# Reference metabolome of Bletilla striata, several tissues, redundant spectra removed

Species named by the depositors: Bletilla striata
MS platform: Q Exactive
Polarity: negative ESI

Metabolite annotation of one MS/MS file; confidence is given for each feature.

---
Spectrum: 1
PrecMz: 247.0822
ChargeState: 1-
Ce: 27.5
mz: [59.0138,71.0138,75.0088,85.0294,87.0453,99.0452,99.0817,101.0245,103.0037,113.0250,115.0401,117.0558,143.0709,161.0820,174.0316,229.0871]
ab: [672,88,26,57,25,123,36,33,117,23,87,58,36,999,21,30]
ann: ["C2H3O2-","C3H3O2-",null,"C4H5O2-",null,"C5H7O2-",null,null,"C3H3O4-",null,"C5H7O3-","C5H9O3-",null,"C7H13O4-",null,null]
Likely formula C10H16O7 ([M-H]-, ion C10H15O7-). (p = 0.99)

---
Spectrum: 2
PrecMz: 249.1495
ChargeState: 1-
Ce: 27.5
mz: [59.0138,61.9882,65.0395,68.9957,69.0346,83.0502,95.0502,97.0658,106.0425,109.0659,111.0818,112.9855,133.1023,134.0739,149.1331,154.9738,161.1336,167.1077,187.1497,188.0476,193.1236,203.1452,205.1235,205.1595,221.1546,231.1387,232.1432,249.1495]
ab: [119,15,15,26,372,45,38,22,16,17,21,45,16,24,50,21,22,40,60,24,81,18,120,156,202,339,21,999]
ann: ["C2H3O2-",null,"C5H5-",null,"C4H5O-","C5H7O-","C6H7O-","C6H9O-",null,"C7H9O-","C7H11O-",null,"C10H13-",null,"C11H17-",null,"C12H17-","C10H15O2-","C14H19-",null,"C12H17O2-","C14H19O-","C13H17O2-","C14H21O-","C14H21O2-",null,null,"precursor"]
The ion is C15H21O3-. (p = 1.00)

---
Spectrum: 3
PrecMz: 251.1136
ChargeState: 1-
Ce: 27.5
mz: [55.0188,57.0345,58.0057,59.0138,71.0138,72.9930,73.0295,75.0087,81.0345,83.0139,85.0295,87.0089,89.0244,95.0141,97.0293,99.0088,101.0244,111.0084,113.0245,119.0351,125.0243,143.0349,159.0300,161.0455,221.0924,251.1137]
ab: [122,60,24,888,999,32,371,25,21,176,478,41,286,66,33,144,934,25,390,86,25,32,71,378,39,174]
ann: ["C3H3O-","C3H5O-",null,"C2H3O2-","C3H3O2-",null,"C3H5O2-",null,null,"C4H3O2-","C4H5O2-","C3H3O3-","C3H5O3-","C5H3O2-",null,"C4H3O3-","C4H5O3-",null,"C5H5O3-","C4H7O4-",null,null,null,"C6H9O5-",null,"precursor"]
The ion is C10H19O7-. (p = 1.00)

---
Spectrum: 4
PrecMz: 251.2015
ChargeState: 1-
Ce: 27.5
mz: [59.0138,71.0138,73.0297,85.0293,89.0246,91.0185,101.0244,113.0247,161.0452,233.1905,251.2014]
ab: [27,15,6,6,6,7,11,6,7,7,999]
ann: ["C2H3O2-","C3H3O2-","C3H5O2-","C4H5O2-",null,null,null,null,null,null,"precursor"]
Likely formula C16H28O2 ([M-H]-, ion C16H27O2-). (p = 0.95)

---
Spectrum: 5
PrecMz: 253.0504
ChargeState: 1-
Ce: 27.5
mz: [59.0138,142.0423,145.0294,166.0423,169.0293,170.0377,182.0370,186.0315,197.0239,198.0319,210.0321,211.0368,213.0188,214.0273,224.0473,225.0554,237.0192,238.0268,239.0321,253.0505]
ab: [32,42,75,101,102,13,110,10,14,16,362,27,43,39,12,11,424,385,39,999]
ann: [null,null,"C9H5O2-",null,null,null,null,null,null,null,null,null,null,null,null,null,null,null,null,"precursor"]
Likely formula C15H10O4 ([M-H]-, ion C15H9O4-). (p = 1.00)

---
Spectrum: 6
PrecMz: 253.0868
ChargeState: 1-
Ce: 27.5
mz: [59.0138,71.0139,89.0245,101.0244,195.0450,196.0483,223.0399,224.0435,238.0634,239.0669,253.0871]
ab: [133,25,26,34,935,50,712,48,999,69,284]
ann: ["C2H3O2-",null,null,null,"C13H7O2-",null,null,null,"C15H10O3-•",null,"precursor"]
Likely formula C16H14O3 ([M-H]-, ion C16H13O3-). (p = 1.00)

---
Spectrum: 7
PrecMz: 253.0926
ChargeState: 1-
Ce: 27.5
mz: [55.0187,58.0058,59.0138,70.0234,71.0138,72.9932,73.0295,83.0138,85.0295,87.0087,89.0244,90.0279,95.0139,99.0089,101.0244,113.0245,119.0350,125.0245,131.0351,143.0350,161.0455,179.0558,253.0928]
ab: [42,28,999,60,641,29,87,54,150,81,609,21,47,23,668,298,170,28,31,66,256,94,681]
ann: ["C3H3O-",null,"C2H3O2-",null,"C3H3O2-",null,"C3H5O2-","C4H3O2-","C4H5O2-","C3H3O3-","C3H5O3-",null,"C5H3O2-",null,"C4H5O3-","C5H5O3-","C4H7O4-",null,null,"C6H7O4-","C6H9O5-","C6H11O6-","precursor"]
The ion is C9H17O8-. Class: Glycerolipids. (p = 1.00)

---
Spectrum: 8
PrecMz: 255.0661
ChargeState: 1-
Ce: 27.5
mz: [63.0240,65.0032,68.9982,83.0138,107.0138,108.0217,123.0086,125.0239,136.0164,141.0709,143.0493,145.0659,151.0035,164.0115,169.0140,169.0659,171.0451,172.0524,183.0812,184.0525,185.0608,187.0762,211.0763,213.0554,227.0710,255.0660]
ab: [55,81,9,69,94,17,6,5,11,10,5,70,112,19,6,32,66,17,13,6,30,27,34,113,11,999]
ann: ["C5H3-","C4HO-","C3HO2-","C4H3O2-",null,"C6H4O2-•",null,"C6H5O3-",null,"C11H9-",null,null,null,null,null,"C12H9O-","C11H7O2-",null,"C13H11O-",null,"C12H9O2-",null,"C14H11O2-","C13H9O3-",null,"precursor"]
The ion is C15H11O4-. (p = 1.00)

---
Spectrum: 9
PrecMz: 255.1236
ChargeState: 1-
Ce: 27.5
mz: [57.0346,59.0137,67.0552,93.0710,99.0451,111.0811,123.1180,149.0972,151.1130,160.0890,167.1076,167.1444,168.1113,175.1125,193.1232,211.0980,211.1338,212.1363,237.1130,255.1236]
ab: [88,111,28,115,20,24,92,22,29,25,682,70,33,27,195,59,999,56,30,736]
ann: ["C3H5O-","C2H3O2-",null,"C7H9-",null,null,"C9H15-",null,null,null,"C10H15O2-","C11H19O-",null,null,"C12H17O2-","C11H15O4-","C12H19O3-",null,null,"precursor"]
Likely formula C13H20O5 ([M-H]-, ion C13H19O5-). (p = 0.99)

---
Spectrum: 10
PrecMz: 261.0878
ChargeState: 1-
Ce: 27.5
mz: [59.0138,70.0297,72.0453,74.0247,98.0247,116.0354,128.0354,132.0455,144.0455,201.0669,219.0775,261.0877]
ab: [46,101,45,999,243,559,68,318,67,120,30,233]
ann: ["C2H3O2-","C3H4NO-","C3H6NO-","C2H4NO2-","C4H4NO2-","C4H6NO3-","C5H6NO3-","C8H6NO-","C9H6NO-","C11H9N2O2-",null,"precursor"]
The ion is C13H13N2O4-. (p = 1.00)

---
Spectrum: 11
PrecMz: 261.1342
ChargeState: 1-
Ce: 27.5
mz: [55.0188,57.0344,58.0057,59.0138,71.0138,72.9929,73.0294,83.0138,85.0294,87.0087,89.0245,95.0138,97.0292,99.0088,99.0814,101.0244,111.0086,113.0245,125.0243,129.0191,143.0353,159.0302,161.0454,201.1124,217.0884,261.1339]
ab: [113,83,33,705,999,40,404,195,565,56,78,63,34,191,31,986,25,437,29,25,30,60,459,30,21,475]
ann: ["C3H3O-","C3H5O-",null,"C2H3O2-","C3H3O2-","C2HO3-","C3H5O2-","C4H3O2-","C4H5O2-","C3H3O3-","C3H5O3-","C5H3O2-",null,"C4H3O3-",null,"C4H5O3-",null,"C5H5O3-",null,null,null,"C6H7O5-","C6H9O5-",null,null,"precursor"]
Likely formula C12H22O6 ([M-H]-, ion C12H21O6-). (p = 0.98)

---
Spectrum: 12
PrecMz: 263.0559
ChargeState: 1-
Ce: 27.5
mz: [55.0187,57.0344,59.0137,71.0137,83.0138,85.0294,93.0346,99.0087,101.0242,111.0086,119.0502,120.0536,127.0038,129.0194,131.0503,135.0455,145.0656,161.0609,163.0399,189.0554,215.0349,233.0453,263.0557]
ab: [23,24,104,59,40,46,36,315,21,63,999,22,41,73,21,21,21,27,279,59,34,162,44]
ann: [null,null,"C2H3O2-","C3H3O2-","C4H3O2-","C4H5O2-",null,"C4H3O3-",null,"C5H3O3-","C8H7O-",null,"C5H3O4-","C5H5O4-",null,null,null,null,"C9H7O3-","C11H9O3-",null,"C12H9O5-","precursor"]
The ion is C13H11O6-. (p = 0.94)

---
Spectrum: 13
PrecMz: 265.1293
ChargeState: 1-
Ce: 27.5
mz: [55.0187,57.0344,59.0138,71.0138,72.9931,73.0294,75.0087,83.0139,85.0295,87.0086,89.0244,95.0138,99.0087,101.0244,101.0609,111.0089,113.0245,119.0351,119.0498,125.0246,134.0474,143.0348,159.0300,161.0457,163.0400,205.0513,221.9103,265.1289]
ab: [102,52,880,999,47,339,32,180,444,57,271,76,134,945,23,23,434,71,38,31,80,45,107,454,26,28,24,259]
ann: ["C3H3O-","C3H5O-","C2H3O2-","C3H3O2-","C2HO3-","C3H5O2-",null,"C4H3O2-","C4H5O2-","C3H3O3-","C3H5O3-","C5H3O2-","C4H3O3-","C4H5O3-",null,null,"C5H5O3-","C4H7O4-",null,null,null,"C6H7O4-",null,"C6H9O5-",null,null,null,"precursor"]
The ion is C11H21O7-. (p = 1.00)

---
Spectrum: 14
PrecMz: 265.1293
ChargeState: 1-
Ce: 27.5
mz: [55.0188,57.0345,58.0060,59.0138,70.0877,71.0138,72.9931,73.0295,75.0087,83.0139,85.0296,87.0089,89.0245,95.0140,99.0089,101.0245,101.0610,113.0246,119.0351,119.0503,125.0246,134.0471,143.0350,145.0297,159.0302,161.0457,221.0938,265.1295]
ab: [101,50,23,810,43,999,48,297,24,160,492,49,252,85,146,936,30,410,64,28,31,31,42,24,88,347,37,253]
ann: ["C3H3O-","C3H5O-",null,"C2H3O2-",null,"C3H3O2-","C2HO3-","C3H5O2-",null,"C4H3O2-","C4H5O2-","C3H3O3-","C3H5O3-","C5H3O2-","C4H3O3-","C4H5O3-",null,"C5H5O3-","C4H7O4-",null,null,null,"C6H7O4-",null,null,"C6H9O5-",null,"precursor"]
The ion is C11H21O7-. Class: Fatty Acyls. (p = 1.00)

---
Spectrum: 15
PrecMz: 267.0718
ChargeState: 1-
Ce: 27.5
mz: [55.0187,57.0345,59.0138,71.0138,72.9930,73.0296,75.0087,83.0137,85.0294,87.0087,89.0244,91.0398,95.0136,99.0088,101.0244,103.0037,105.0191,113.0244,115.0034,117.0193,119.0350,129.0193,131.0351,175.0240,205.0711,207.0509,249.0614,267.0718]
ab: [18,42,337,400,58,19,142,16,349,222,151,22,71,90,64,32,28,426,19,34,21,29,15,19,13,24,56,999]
ann: ["C3H3O-","C3H5O-","C2H3O2-","C3H3O2-","C2HO3-","C3H5O2-","C2H3O3-",null,"C4H5O2-","C3H3O3-","C3H5O3-","C3H7O3-","C5H3O2-","C4H3O3-","C4H5O3-","C3H3O4-","C3H5O4-","C5H5O3-","C4H3O4-","C4H5O4-","C4H7O4-","C5H5O4-",null,null,null,"C7H11O7-",null,"precursor"]
Likely formula C9H16O9 ([M-H]-, ion C9H15O9-). (p = 0.99).
Structure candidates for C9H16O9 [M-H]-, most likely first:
O=C(O)C1OC(OCC(O)CO)C(O)C(O)C1O (in silico) 6%
O=C(O)C1OC(C(O)C(O)CO)C(O)C(O)C1O 5%
O=C(O)C1OC(OC(CO)CO)C(O)C(O)C1O (in silico) 4%
none of these 85%

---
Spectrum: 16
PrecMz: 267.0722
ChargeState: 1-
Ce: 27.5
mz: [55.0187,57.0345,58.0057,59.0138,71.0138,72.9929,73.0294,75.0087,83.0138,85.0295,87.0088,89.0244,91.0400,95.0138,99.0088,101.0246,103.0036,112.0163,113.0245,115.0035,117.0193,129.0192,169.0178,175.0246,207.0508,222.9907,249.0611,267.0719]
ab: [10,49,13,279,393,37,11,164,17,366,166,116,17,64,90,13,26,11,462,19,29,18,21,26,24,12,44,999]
ann: [null,"C3H5O-",null,"C2H3O2-","C3H3O2-","C2HO3-",null,"C2H3O3-",null,"C4H5O2-","C3H3O3-","C3H5O3-",null,"C5H3O2-","C4H3O3-",null,"C3H3O4-",null,"C5H5O3-","C4H3O4-","C4H5O4-",null,null,"C6H7O6-","C7H11O7-",null,null,"precursor"]
Likely formula C9H16O9 ([M-H]-, ion C9H15O9-). (p = 0.99).
Structure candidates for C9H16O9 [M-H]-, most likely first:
O=C(O)C1OC(OCC(O)CO)C(O)C(O)C1O (in silico) 6%
O=C(O)C1OC(C(O)C(O)CO)C(O)C(O)C1O 5%
O=C(O)C1OC(OC(CO)CO)C(O)C(O)C1O (in silico) 4%
none of these 85%

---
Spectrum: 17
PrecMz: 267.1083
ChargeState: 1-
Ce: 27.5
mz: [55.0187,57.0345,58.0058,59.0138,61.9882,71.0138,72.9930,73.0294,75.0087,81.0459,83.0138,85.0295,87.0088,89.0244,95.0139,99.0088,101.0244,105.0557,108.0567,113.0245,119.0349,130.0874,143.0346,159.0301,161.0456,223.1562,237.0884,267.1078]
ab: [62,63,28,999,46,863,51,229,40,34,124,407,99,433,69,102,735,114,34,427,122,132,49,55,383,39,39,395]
ann: ["C3H3O-","C3H5O-",null,"C2H3O2-",null,"C3H3O2-","C2HO3-","C3H5O2-","C2H3O3-",null,"C4H3O2-","C4H5O2-","C3H3O3-","C3H5O3-","C5H3O2-","C4H3O3-","C4H5O3-","C4H9O3-",null,"C5H5O3-","C4H7O4-",null,"C6H7O4-",null,"C6H9O5-",null,null,"precursor"]
The ion is C10H19O8-. (p = 1.00)

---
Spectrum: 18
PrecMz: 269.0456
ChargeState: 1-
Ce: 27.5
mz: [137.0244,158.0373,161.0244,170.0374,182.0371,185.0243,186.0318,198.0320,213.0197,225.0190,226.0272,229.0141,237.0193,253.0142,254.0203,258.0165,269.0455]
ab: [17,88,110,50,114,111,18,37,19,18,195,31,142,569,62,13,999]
ann: [null,"C10H6O2-•","C9H5O3-",null,null,null,null,null,null,null,null,null,null,null,null,null,"precursor"]
The ion is C15H9O5-. (p = 1.00)

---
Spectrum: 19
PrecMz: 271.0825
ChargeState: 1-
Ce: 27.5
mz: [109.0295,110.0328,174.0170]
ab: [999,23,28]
ann: ["C6H5O2-",null,null]
Likely formula C12H16O7 ([M-H]-, ion C12H15O7-). (p = 0.93).
Structure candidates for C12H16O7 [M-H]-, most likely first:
Pyrocatechol monoglucoside, OCC1OC(Oc2ccccc2O)C(O)C(O)C1O 41%
6-(hydroxymethyl)-5-(2-hydroxyphenoxy)oxane-2,3,4-triol, OCC1OC(O)C(O)C(O)C1Oc1ccccc1O 9%
2-(hydroxymethyl)-6-(3-hydroxyphenoxy)oxane-3,4,5-triol, OCC1OC(Oc2cccc(O)c2)C(O)C(O)C1O 3%
6-(hydroxymethyl)-3-(4-hydroxyphenoxy)oxane-2,4,5-triol, OCC1OC(O)C(Oc2ccc(O)cc2)C(O)C1O 3%
none of these 44%

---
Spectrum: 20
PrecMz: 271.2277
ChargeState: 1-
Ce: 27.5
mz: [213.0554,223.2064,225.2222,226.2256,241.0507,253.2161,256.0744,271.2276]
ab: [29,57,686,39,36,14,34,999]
ann: [null,null,"C15H29O-",null,null,null,null,"precursor"]
The ion is C16H31O3-. Class: Fatty Acyls. (p = 1.00)

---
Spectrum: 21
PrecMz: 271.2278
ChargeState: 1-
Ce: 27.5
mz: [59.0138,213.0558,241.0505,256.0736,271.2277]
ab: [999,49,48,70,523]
ann: ["C2H3O2-",null,null,null,"precursor"]
The ion is C16H31O3-. Class: Fatty Acyls. (p = 1.00)

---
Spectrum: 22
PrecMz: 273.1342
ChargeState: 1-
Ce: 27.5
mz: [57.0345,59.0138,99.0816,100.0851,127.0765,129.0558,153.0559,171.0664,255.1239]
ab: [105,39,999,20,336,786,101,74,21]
ann: ["C3H5O-",null,"C6H11O-",null,"C7H11O2-","C6H9O3-","C8H9O3-","C8H11O4-",null]
Likely formula C13H22O6 ([M-H]-, ion C13H21O6-). (p = 0.99)
